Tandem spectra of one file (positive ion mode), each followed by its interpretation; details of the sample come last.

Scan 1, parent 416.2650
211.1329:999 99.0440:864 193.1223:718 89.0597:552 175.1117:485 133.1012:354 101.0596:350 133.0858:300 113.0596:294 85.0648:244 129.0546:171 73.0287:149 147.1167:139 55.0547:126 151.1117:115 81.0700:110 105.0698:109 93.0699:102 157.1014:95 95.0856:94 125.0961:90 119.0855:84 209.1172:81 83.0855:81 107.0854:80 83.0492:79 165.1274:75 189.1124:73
Ion C21H38NO7+, likely [M+NH4]+ of C21H34O7; structure open. RT = 3.4 min.
Peak assignments: m/z 55.0547 C4H7+ | m/z 73.0287 C3H5O2+ | m/z 81.0700 C6H9+ | m/z 83.0492 C5H7O+ | m/z 83.0855 C6H11+ | m/z 85.0648 C5H9O+ | m/z 89.0597 C4H9O2+ | m/z 93.0699 C7H9+ | m/z 95.0856 C7H11+ | m/z 99.0440 C5H7O2+ | m/z 101.0596 C5H9O2+ | m/z 105.0698 C8H9+ | m/z 107.0854 C8H11+ | m/z 113.0596 C6H9O2+ | m/z 119.0855 C9H11+ | m/z 125.0961 C8H13O+ | m/z 129.0546 C6H9O3+ | m/z 133.0858 C6H13O3+ | m/z 133.1012 C10H13+ | m/z 147.1167 C11H15+ | m/z 151.1117 C10H15O+ | m/z 157.1014 C12H13+ | m/z 165.1274 C11H17O+ | m/z 175.1117 C12H15O+ | m/z 189.1124 C9H17O4+ | m/z 193.1223 C12H17O2+ | m/z 209.1172 C12H17O3+ | m/z 211.1329 C12H19O3+

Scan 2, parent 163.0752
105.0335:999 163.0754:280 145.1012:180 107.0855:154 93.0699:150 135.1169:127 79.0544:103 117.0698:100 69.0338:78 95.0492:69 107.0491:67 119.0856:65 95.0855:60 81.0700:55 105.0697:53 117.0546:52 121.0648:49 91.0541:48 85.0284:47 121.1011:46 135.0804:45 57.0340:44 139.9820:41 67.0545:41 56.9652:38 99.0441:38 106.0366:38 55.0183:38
The ion is C10H11O2+. RT = 3.4 min.
Peak assignments: m/z 57.0340 C3H5O+ | m/z 67.0545 C5H7+ (loss of C5H4O2) | m/z 69.0338 C4H5O+ (loss of C6H6O) | m/z 79.0544 C6H7+ (loss of C4H4O2) | m/z 81.0700 C6H9+ (loss of C4H2O2) | m/z 85.0284 C4H5O2+ (loss of C6H6) | m/z 91.0541 C7H7+ (loss of C3H4O2) | m/z 93.0699 C7H9+ (loss of C3H2O2) | m/z 95.0492 C6H7O+ (loss of C4H4O) | m/z 105.0335 C7H5O+ (loss of C3H6O) | m/z 105.0697 C8H9+ (loss of C2H2O2) | m/z 107.0491 C7H7O+ (loss of C3H4O) | m/z 107.0855 C8H11+ (loss of C2O2) | m/z 117.0698 C9H9+ (loss of CH2O2) | m/z 119.0856 C9H11+ (loss of CO2) | m/z 121.0648 C8H9O+ (loss of C2H2O) | m/z 135.0804 C9H11O+ (loss of CO) | m/z 163.0754 C10H11O2+ (precursor)
Ranked candidates for C10H10O2 [M+H]+: Allyl benzoate, C=CCOC(=O)c1ccccc1: 15% | Benzoylacetone, CC(=O)CC(=O)c1ccccc1: 10% | cyclopropyl benzoate, O=C(OC1CC1)c1ccccc1: 6% | not listed: 69%

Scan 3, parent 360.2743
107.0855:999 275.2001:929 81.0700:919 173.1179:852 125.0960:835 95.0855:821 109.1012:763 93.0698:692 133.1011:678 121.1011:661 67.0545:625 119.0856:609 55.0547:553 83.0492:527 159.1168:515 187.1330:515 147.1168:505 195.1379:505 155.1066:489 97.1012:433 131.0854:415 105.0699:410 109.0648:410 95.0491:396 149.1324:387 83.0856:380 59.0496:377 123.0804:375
Ion C19H38NO5+, likely [M+NH4]+ of C19H34O5; structure open. RT = 3.4 min.
Peak assignments: m/z 55.0547 C4H7+ | m/z 59.0496 C3H7O+ | m/z 67.0545 C5H7+ | m/z 81.0700 C6H9+ | m/z 83.0492 C5H7O+ | m/z 83.0856 C6H11+ | m/z 93.0698 C7H9+ | m/z 95.0491 C6H7O+ | m/z 95.0855 C7H11+ | m/z 97.1012 C7H13+ | m/z 105.0699 C8H9+ | m/z 107.0855 C8H11+ | m/z 109.0648 C7H9O+ | m/z 109.1012 C8H13+ | m/z 119.0856 C9H11+ | m/z 121.1011 C9H13+ | m/z 123.0804 C8H11O+ | m/z 125.0960 C8H13O+ | m/z 131.0854 C10H11+ | m/z 133.1011 C10H13+ | m/z 147.1168 C11H15+ | m/z 149.1324 C11H17+ | m/z 155.1066 C9H15O2+ | m/z 159.1168 C12H15+ | m/z 173.1179 C9H17O3+ | m/z 187.1330 C10H19O3+ | m/z 195.1379 C12H19O2+ | m/z 275.2001 C18H27O2+ (loss of CH11NO3)

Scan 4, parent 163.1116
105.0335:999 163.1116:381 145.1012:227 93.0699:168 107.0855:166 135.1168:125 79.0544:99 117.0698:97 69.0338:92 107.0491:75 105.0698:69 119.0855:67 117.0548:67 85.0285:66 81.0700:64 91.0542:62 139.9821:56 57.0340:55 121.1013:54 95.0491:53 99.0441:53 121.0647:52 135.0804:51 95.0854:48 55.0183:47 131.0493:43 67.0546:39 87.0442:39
The ion is C11H15O+. RT = 3.4 min.
Peak assignments: m/z 55.0183 C3H3O+ | m/z 57.0340 C3H5O+ | m/z 69.0338 C4H5O+ (loss of C7H10) | m/z 79.0544 C6H7+ (loss of C5H8O) | m/z 81.0700 C6H9+ (loss of C5H6O) | m/z 91.0542 C7H7+ (loss of C4H8O) | m/z 93.0699 C7H9+ (loss of C4H6O) | m/z 95.0491 C6H7O+ (loss of C5H8) | m/z 95.0854 C7H11+ (loss of C4H4O) | m/z 105.0335 C7H5O+ (loss of C4H10) | m/z 105.0698 C8H9+ (loss of C3H6O) | m/z 107.0491 C7H7O+ (loss of C4H8) | m/z 107.0855 C8H11+ (loss of C3H4O) | m/z 117.0698 C9H9+ (loss of C2H6O) | m/z 119.0855 C9H11+ (loss of C2H4O) | m/z 121.0647 C8H9O+ (loss of C3H6) | m/z 121.1013 C9H13+ (loss of C2H2O) | m/z 135.0804 C9H11O+ (loss of C2H4) | m/z 135.1168 C10H15+ (loss of CO) | m/z 145.1012 C11H13+ (loss of H2O) | m/z 163.1116 C11H15O+ (precursor)

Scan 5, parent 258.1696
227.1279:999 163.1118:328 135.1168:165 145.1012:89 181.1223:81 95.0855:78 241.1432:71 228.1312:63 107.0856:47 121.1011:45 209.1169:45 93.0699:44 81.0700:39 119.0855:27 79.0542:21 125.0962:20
The ion is C13H24NO4+. RT = 3.4 min.
Peak assignments: m/z 93.0699 C7H9+ | m/z 95.0855 C7H11+ | m/z 107.0856 C8H11+ | m/z 121.1011 C9H13+ | m/z 135.1168 C10H15+ | m/z 145.1012 C11H13+ | m/z 163.1118 C11H15O+ (loss of C2H9NO3) | m/z 181.1223 C11H17O2+ (loss of C2H7NO2) | m/z 209.1169 C12H17O3+ (loss of CH7NO) | m/z 227.1279 C12H19O4+ (loss of CH5N) | m/z 241.1432 C13H21O4+ (loss of NH3)

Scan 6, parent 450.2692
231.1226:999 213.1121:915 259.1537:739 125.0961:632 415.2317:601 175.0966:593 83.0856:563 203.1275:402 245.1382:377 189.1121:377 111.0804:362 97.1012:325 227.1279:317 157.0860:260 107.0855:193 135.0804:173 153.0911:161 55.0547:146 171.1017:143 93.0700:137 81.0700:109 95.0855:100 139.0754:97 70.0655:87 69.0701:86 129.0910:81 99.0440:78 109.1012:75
Ion C21H40NO9+, likely [M+NH4]+ of C21H36O9; structure open. RT = 3.5 min.
Peak assignments: m/z 55.0547 C4H7+ | m/z 69.0701 C5H9+ | m/z 81.0700 C6H9+ | m/z 83.0856 C6H11+ | m/z 93.0700 C7H9+ | m/z 95.0855 C7H11+ | m/z 97.1012 C7H13+ | m/z 99.0440 C5H7O2+ | m/z 107.0855 C8H11+ | m/z 109.1012 C8H13+ | m/z 111.0804 C7H11O+ | m/z 125.0961 C8H13O+ | m/z 129.0910 C7H13O2+ | m/z 135.0804 C9H11O+ | m/z 139.0754 C8H11O2+ | m/z 153.0911 C9H13O2+ | m/z 157.0860 C8H13O3+ | m/z 171.1017 C9H15O3+ | m/z 175.0966 C8H15O4+ | m/z 189.1121 C9H17O4+ | m/z 203.1275 C10H19O4+ | m/z 213.1121 C11H17O4+ | m/z 227.1279 C12H19O4+ | m/z 231.1226 C11H19O5+ | m/z 245.1382 C12H21O5+ | m/z 259.1537 C13H23O5+ | m/z 415.2317 C21H35O8+ (loss of H2O + NH3)

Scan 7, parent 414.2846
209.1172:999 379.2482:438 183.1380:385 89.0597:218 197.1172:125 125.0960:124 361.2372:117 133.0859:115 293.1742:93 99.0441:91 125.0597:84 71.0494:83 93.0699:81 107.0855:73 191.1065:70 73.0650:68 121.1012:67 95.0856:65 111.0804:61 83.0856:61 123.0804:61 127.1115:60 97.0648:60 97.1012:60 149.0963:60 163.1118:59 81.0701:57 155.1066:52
Ion C22H40NO6+, likely [M+NH4]+ of C22H36O6; structure open. RT = 3.5 min.
Peak assignments: m/z 71.0494 C4H7O+ | m/z 73.0650 C4H9O+ | m/z 81.0701 C6H9+ | m/z 83.0856 C6H11+ | m/z 93.0699 C7H9+ | m/z 95.0856 C7H11+ | m/z 97.0648 C6H9O+ | m/z 97.1012 C7H13+ | m/z 99.0441 C5H7O2+ | m/z 107.0855 C8H11+ | m/z 111.0804 C7H11O+ | m/z 121.1012 C9H13+ | m/z 123.0804 C8H11O+ | m/z 125.0597 C7H9O2+ | m/z 125.0960 C8H13O+ | m/z 127.1115 C8H15O+ | m/z 149.0963 C10H13O+ | m/z 155.1066 C9H15O2+ | m/z 163.1118 C11H15O+ | m/z 183.1380 C11H19O2+ | m/z 191.1065 C12H15O2+ | m/z 197.1172 C11H17O3+ | m/z 209.1172 C12H17O3+ | m/z 361.2372 C22H33O4+ (loss of 2 H2O + NH3) | m/z 379.2482 C22H35O5+ (loss of H2O + NH3)

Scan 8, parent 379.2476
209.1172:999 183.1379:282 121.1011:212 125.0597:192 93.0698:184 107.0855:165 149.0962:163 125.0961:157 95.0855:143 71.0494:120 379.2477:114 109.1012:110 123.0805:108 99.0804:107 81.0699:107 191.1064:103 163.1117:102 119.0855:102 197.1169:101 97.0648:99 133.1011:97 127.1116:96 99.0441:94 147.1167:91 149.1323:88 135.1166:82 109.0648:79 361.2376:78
The ion is C22H35O5+. RT = 3.5 min.
Peak assignments: m/z 71.0494 C4H7O+ | m/z 81.0699 C6H9+ | m/z 93.0698 C7H9+ | m/z 95.0855 C7H11+ | m/z 97.0648 C6H9O+ | m/z 99.0441 C5H7O2+ | m/z 99.0804 C6H11O+ | m/z 107.0855 C8H11+ | m/z 109.0648 C7H9O+ | m/z 109.1012 C8H13+ | m/z 119.0855 C9H11+ | m/z 121.1011 C9H13+ | m/z 123.0805 C8H11O+ | m/z 125.0597 C7H9O2+ | m/z 125.0961 C8H13O+ | m/z 127.1116 C8H15O+ | m/z 133.1011 C10H13+ | m/z 135.1166 C10H15+ | m/z 147.1167 C11H15+ | m/z 149.0962 C10H13O+ | m/z 149.1323 C11H17+ | m/z 163.1117 C11H15O+ | m/z 183.1379 C11H19O2+ | m/z 191.1064 C12H15O2+ | m/z 197.1169 C11H17O3+ | m/z 209.1172 C12H17O3+ | m/z 361.2376 C22H33O4+ (loss of H2O) | m/z 379.2477 C22H35O5+ (precursor)

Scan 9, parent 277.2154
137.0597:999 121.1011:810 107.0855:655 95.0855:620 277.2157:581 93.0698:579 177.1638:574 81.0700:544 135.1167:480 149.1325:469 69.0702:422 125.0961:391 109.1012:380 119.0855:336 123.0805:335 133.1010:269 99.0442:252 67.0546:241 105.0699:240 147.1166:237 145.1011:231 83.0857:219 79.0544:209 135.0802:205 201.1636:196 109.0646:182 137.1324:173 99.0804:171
The ion is C18H29O2+. Class: Fatty Acyls. May be an in-source fragment. RT = 3.5 min.
Peak assignments: m/z 67.0546 C5H7+ | m/z 69.0702 C5H9+ | m/z 79.0544 C6H7+ | m/z 81.0700 C6H9+ | m/z 83.0857 C6H11+ | m/z 93.0698 C7H9+ | m/z 95.0855 C7H11+ | m/z 99.0442 C5H7O2+ | m/z 99.0804 C6H11O+ | m/z 105.0699 C8H9+ | m/z 107.0855 C8H11+ | m/z 109.0646 C7H9O+ | m/z 109.1012 C8H13+ | m/z 119.0855 C9H11+ | m/z 121.1011 C9H13+ | m/z 123.0805 C8H11O+ | m/z 125.0961 C8H13O+ | m/z 133.1010 C10H13+ | m/z 135.0802 C9H11O+ | m/z 135.1167 C10H15+ | m/z 137.0597 C8H9O2+ | m/z 137.1324 C10H17+ | m/z 145.1011 C11H13+ | m/z 147.1166 C11H15+ | m/z 149.1325 C11H17+ | m/z 177.1638 C13H21+ | m/z 201.1636 C15H21+ (loss of C3H8O2) | m/z 277.2157 C18H29O2+ (precursor)

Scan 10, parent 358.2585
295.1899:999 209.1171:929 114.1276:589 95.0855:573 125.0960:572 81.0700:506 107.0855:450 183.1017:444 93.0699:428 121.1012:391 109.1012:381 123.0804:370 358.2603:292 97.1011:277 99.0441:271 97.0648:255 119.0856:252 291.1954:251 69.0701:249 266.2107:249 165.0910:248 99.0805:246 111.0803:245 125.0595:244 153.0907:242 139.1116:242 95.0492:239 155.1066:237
Ion formula probably C19H36NO5+. RT = 3.5 min.
Peak assignments: m/z 69.0701 C5H9+ | m/z 81.0700 C6H9+ | m/z 93.0699 C7H9+ | m/z 95.0492 C6H7O+ | m/z 95.0855 C7H11+ | m/z 97.0648 C6H9O+ | m/z 97.1011 C7H13+ | m/z 99.0441 C5H7O2+ | m/z 99.0805 C6H11O+ | m/z 107.0855 C8H11+ | m/z 109.1012 C8H13+ | m/z 111.0803 C7H11O+ | m/z 119.0856 C9H11+ | m/z 121.1012 C9H13+ | m/z 123.0804 C8H11O+ | m/z 125.0595 C7H9O2+ | m/z 125.0960 C8H13O+ | m/z 139.1116 C9H15O+ | m/z 153.0907 C9H13O2+ | m/z 155.1066 C9H15O2+ | m/z 165.0910 C10H13O2+ | m/z 183.1017 C10H15O3+ | m/z 266.2107 C16H28NO2+ (loss of C3H8O3) | m/z 291.1954 C18H27O3+ (loss of CH9NO2) | m/z 295.1899 C17H27O4+ (loss of C2H9NO) | m/z 358.2603 C19H36NO5+ (precursor)

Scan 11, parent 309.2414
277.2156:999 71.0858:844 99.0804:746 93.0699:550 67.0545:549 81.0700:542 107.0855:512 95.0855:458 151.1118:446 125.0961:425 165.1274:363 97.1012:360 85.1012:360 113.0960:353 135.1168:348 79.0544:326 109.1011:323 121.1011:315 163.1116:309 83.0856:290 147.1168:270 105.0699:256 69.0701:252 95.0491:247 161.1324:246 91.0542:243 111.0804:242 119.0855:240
The ion is C19H33O3+. RT = 3.5 min.
Peak assignments: m/z 67.0545 C5H7+ | m/z 69.0701 C5H9+ | m/z 71.0858 C5H11+ | m/z 79.0544 C6H7+ | m/z 81.0700 C6H9+ | m/z 83.0856 C6H11+ | m/z 85.1012 C6H13+ | m/z 91.0542 C7H7+ | m/z 93.0699 C7H9+ | m/z 95.0491 C6H7O+ | m/z 95.0855 C7H11+ | m/z 97.1012 C7H13+ | m/z 99.0804 C6H11O+ | m/z 105.0699 C8H9+ | m/z 107.0855 C8H11+ | m/z 109.1011 C8H13+ | m/z 111.0804 C7H11O+ | m/z 113.0960 C7H13O+ | m/z 119.0855 C9H11+ | m/z 121.1011 C9H13+ | m/z 125.0961 C8H13O+ | m/z 135.1168 C10H15+ | m/z 147.1168 C11H15+ | m/z 151.1118 C10H15O+ | m/z 161.1324 C12H17+ | m/z 163.1116 C11H15O+ | m/z 165.1274 C11H17O+ | m/z 277.2156 C18H29O2+ (loss of CH4O)

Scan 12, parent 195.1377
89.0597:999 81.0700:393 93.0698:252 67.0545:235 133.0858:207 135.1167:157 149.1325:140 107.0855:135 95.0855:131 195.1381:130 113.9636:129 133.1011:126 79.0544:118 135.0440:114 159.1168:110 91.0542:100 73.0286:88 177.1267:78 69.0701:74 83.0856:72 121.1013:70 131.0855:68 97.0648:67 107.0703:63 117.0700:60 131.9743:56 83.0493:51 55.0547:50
The ion is C12H19O2+. RT = 3.6 min.
Peak assignments: m/z 55.0547 C4H7+ | m/z 67.0545 C5H7+ | m/z 69.0701 C5H9+ | m/z 73.0286 C3H5O2+ | m/z 79.0544 C6H7+ | m/z 81.0700 C6H9+ | m/z 83.0493 C5H7O+ | m/z 83.0856 C6H11+ | m/z 91.0542 C7H7+ | m/z 93.0698 C7H9+ | m/z 95.0855 C7H11+ | m/z 97.0648 C6H9O+ (loss of C6H10O) | m/z 107.0855 C8H11+ (loss of C4H8O2) | m/z 117.0700 C9H9+ (loss of C3H10O2) | m/z 121.1013 C9H13+ (loss of C3H6O2) | m/z 131.0855 C10H11+ (loss of C2H8O2) | m/z 133.1011 C10H13+ (loss of C2H6O2) | m/z 135.1167 C10H15+ (loss of C2H4O2) | m/z 149.1325 C11H17+ (loss of CH2O2) | m/z 159.1168 C12H15+ (loss of 2 H2O) | m/z 177.1267 C12H17O+ (loss of H2O) | m/z 195.1381 C12H19O2+ (precursor)

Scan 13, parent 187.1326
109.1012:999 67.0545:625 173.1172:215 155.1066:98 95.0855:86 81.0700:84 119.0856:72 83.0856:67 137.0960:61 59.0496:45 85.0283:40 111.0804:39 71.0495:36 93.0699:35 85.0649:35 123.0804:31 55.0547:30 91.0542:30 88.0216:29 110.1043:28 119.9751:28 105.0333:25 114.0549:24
Ion C10H19O3+, likely [M+H]+ of C10H18O3; structure open. RT = 3.6 min.
Peak assignments: m/z 59.0496 C3H7O+ | m/z 67.0545 C5H7+ | m/z 81.0700 C6H9+ | m/z 83.0856 C6H11+ | m/z 85.0283 C4H5O2+ | m/z 95.0855 C7H11+ (loss of C3H8O3) | m/z 109.1012 C8H13+ (loss of C2H6O3) | m/z 119.0856 C9H11+ (loss of CH8O3) | m/z 137.0960 C9H13O+ (loss of CH6O2) | m/z 155.1066 C9H15O2+ (loss of CH4O) | m/z 173.1172 C9H17O3+ (loss of CH2)
Ranked candidates for C10H18O3 [M+H]+: Methyl 9-oxononanoate, COC(=O)CCCCCCCC=O: 33% | not listed: 67%

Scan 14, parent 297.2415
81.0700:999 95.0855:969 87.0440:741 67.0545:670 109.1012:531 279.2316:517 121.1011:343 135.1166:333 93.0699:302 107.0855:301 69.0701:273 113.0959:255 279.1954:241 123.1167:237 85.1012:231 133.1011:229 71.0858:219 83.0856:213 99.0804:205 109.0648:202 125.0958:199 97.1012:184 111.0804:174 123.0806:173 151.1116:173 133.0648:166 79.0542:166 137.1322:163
Ion C18H33O3+, likely [M+H]+ of C18H32O3; structure open. RT = 3.6 min.
Peak assignments: m/z 67.0545 C5H7+ | m/z 69.0701 C5H9+ | m/z 71.0858 C5H11+ | m/z 79.0542 C6H7+ | m/z 81.0700 C6H9+ | m/z 83.0856 C6H11+ | m/z 85.1012 C6H13+ | m/z 87.0440 C4H7O2+ | m/z 93.0699 C7H9+ | m/z 95.0855 C7H11+ | m/z 97.1012 C7H13+ | m/z 99.0804 C6H11O+ | m/z 107.0855 C8H11+ | m/z 109.0648 C7H9O+ | m/z 109.1012 C8H13+ | m/z 111.0804 C7H11O+ | m/z 113.0959 C7H13O+ | m/z 121.1011 C9H13+ | m/z 123.0806 C8H11O+ | m/z 123.1167 C9H15+ | m/z 125.0958 C8H13O+ | m/z 133.0648 C9H9O+ | m/z 133.1011 C10H13+ | m/z 135.1166 C10H15+ | m/z 137.1322 C10H17+ | m/z 151.1116 C10H15O+ | m/z 279.2316 C18H31O2+ (loss of H2O)

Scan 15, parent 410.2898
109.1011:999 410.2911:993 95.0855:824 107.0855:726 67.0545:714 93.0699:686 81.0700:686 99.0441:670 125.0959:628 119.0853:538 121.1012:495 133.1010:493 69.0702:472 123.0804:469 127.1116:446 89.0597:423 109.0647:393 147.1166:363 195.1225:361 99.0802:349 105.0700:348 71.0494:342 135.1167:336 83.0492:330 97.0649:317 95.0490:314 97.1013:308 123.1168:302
The ion is C23H40NO5+. RT = 3.6 min.
Peak assignments: m/z 67.0545 C5H7+ | m/z 69.0702 C5H9+ | m/z 71.0494 C4H7O+ | m/z 81.0700 C6H9+ | m/z 83.0492 C5H7O+ | m/z 93.0699 C7H9+ | m/z 95.0490 C6H7O+ | m/z 95.0855 C7H11+ | m/z 97.0649 C6H9O+ | m/z 97.1013 C7H13+ | m/z 99.0441 C5H7O2+ | m/z 99.0802 C6H11O+ | m/z 105.0700 C8H9+ | m/z 107.0855 C8H11+ | m/z 109.0647 C7H9O+ | m/z 109.1011 C8H13+ | m/z 119.0853 C9H11+ | m/z 121.1012 C9H13+ | m/z 123.0804 C8H11O+ | m/z 123.1168 C9H15+ | m/z 125.0959 C8H13O+ | m/z 127.1116 C8H15O+ | m/z 133.1010 C10H13+ | m/z 135.1167 C10H15+ | m/z 147.1166 C11H15+ | m/z 195.1225 C8H19O5+ | m/z 410.2911 C23H40NO5+ (precursor)

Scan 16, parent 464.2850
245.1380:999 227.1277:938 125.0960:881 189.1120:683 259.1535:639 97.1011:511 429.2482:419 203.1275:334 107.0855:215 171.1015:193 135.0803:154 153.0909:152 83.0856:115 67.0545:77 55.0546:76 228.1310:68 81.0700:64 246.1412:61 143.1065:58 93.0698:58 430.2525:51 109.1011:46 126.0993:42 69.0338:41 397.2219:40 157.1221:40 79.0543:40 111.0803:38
Ion C22H42NO9+, likely [M+NH4]+ of C22H38O9; structure open. RT = 3.6 min.
Peak assignments: m/z 55.0546 C4H7+ | m/z 67.0545 C5H7+ | m/z 69.0338 C4H5O+ | m/z 81.0700 C6H9+ | m/z 83.0856 C6H11+ | m/z 93.0698 C7H9+ | m/z 97.1011 C7H13+ | m/z 107.0855 C8H11+ | m/z 109.1011 C8H13+ | m/z 125.0960 C8H13O+ | m/z 135.0803 C9H11O+ | m/z 143.1065 C8H15O2+ | m/z 153.0909 C9H13O2+ | m/z 171.1015 C9H15O3+ | m/z 189.1120 C9H17O4+ | m/z 203.1275 C10H19O4+ | m/z 227.1277 C12H19O4+ | m/z 245.1380 C12H21O5+ | m/z 259.1535 C13H23O5+ | m/z 397.2219 C21H33O7+ (loss of CH9NO2) | m/z 429.2482 C22H37O8+ (loss of H2O + NH3)
Ranked candidates for C22H38O9 [M+NH4]+: COC(=O)CCCCCCCC(=O)OCC(O)COC(=O)CCCCCCCC(=O)O (in silico): 5% | COC(=O)CCCCCCCC(=O)OC(CO)COC(=O)CCCCCCCC(=O)O (in silico): 4% | COC(=O)CCCCCCCC(=O)OCC(CO)OC(=O)CCCCCCCC(=O)O (in silico): 4% | not listed: 87%

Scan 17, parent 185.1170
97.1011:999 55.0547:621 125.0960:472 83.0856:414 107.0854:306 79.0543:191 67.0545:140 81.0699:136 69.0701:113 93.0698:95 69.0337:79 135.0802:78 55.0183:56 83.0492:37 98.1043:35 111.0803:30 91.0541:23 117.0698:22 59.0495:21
Level 3: related to the [M+H-H2O]+ ion of Azelaic acid, O=C(O)CCCCCCCC(=O)O, with +CH2 (+14.0157 Da). Ion formula C10H17O3+. Likely change: one more CH2 (methylated form or homolog). Treat the relationship as a lead only. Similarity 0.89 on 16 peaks. RT = 3.6 min.
Peak assignments: m/z 55.0183 C3H3O+ | m/z 55.0547 C4H7+ | m/z 59.0495 C3H7O+ | m/z 67.0545 C5H7+ | m/z 69.0337 C4H5O+ | m/z 69.0701 C5H9+ | m/z 79.0543 C6H7+ | m/z 81.0699 C6H9+ | m/z 83.0492 C5H7O+ | m/z 83.0856 C6H11+ | m/z 91.0541 C7H7+ (loss of C3H10O3) | m/z 93.0698 C7H9+ (loss of C3H8O3) | m/z 97.1011 C7H13+ (loss of C3H4O3) | m/z 107.0854 C8H11+ (loss of C2H6O3) | m/z 111.0803 C7H11O+ (loss of C3H6O2) | m/z 125.0960 C8H13O+ (loss of C2H4O2) | m/z 135.0802 C9H11O+ (loss of CH6O2)

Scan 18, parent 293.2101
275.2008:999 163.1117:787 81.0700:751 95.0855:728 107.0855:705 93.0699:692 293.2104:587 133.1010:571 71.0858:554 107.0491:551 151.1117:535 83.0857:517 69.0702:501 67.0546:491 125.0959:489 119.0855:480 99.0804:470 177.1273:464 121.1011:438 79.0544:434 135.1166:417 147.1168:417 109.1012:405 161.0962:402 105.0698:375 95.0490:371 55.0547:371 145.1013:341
The ion is C18H29O3+. RT = 3.7 min.
Peak assignments: m/z 55.0547 C4H7+ | m/z 67.0546 C5H7+ | m/z 69.0702 C5H9+ | m/z 71.0858 C5H11+ | m/z 79.0544 C6H7+ | m/z 81.0700 C6H9+ | m/z 83.0857 C6H11+ | m/z 93.0699 C7H9+ | m/z 95.0490 C6H7O+ | m/z 95.0855 C7H11+ | m/z 99.0804 C6H11O+ | m/z 105.0698 C8H9+ | m/z 107.0491 C7H7O+ | m/z 107.0855 C8H11+ | m/z 109.1012 C8H13+ | m/z 119.0855 C9H11+ | m/z 121.1011 C9H13+ | m/z 125.0959 C8H13O+ | m/z 133.1010 C10H13+ | m/z 135.1166 C10H15+ | m/z 145.1013 C11H13+ | m/z 147.1168 C11H15+ | m/z 151.1117 C10H15O+ | m/z 161.0962 C11H13O+ | m/z 163.1117 C11H15O+ | m/z 177.1273 C12H17O+ | m/z 275.2008 C18H27O2+ (loss of H2O) | m/z 293.2104 C18H29O3+ (precursor)

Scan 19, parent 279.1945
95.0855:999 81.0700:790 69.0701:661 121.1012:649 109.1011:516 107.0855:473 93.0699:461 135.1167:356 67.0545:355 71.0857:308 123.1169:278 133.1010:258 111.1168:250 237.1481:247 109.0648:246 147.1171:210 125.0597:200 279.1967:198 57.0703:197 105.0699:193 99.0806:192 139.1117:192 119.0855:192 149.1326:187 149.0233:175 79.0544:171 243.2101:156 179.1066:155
The ion is C17H27O3+. RT = 3.7 min.
Peak assignments: m/z 57.0703 C4H9+ | m/z 67.0545 C5H7+ | m/z 69.0701 C5H9+ | m/z 71.0857 C5H11+ | m/z 79.0544 C6H7+ | m/z 81.0700 C6H9+ | m/z 93.0699 C7H9+ | m/z 95.0855 C7H11+ | m/z 99.0806 C6H11O+ | m/z 105.0699 C8H9+ | m/z 107.0855 C8H11+ | m/z 109.0648 C7H9O+ | m/z 109.1011 C8H13+ | m/z 111.1168 C8H15+ | m/z 119.0855 C9H11+ | m/z 121.1012 C9H13+ | m/z 123.1169 C9H15+ | m/z 125.0597 C7H9O2+ | m/z 133.1010 C10H13+ | m/z 135.1167 C10H15+ | m/z 139.1117 C9H15O+ | m/z 147.1171 C11H15+ | m/z 149.1326 C11H17+ | m/z 179.1066 C11H15O2+ | m/z 237.1481 C14H21O3+ (loss of C3H6) | m/z 279.1967 C17H27O3+ (precursor)

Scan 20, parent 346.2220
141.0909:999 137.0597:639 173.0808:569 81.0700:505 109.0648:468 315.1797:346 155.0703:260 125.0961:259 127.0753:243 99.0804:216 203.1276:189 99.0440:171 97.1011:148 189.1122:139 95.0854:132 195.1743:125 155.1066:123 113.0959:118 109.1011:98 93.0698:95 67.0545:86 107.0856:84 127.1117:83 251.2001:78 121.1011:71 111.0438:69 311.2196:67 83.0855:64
The ion is C17H32NO6+. RT = 3.7 min.
Peak assignments: m/z 67.0545 C5H7+ | m/z 81.0700 C6H9+ | m/z 83.0855 C6H11+ | m/z 93.0698 C7H9+ | m/z 95.0854 C7H11+ | m/z 97.1011 C7H13+ | m/z 99.0440 C5H7O2+ | m/z 99.0804 C6H11O+ | m/z 107.0856 C8H11+ | m/z 109.0648 C7H9O+ | m/z 109.1011 C8H13+ | m/z 111.0438 C6H7O2+ | m/z 113.0959 C7H13O+ | m/z 121.1011 C9H13+ | m/z 125.0961 C8H13O+ | m/z 127.0753 C7H11O2+ | m/z 127.1117 C8H15O+ | m/z 137.0597 C8H9O2+ | m/z 141.0909 C8H13O2+ | m/z 155.0703 C8H11O3+ | m/z 155.1066 C9H15O2+ | m/z 173.0808 C8H13O4+ | m/z 189.1122 C9H17O4+ | m/z 195.1743 C13H23O+ | m/z 203.1276 C10H19O4+ | m/z 251.2001 C16H27O2+ (loss of CH5NO4) | m/z 315.1797 C16H27O6+ (loss of CH5N)

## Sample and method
Source given for the study: environmental samples
Mass spectrometer: Q Exactive
Preparation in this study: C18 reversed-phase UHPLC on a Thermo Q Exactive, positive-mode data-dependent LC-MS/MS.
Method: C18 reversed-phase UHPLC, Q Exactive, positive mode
Study: EMP 500 Metabolomics
Tags: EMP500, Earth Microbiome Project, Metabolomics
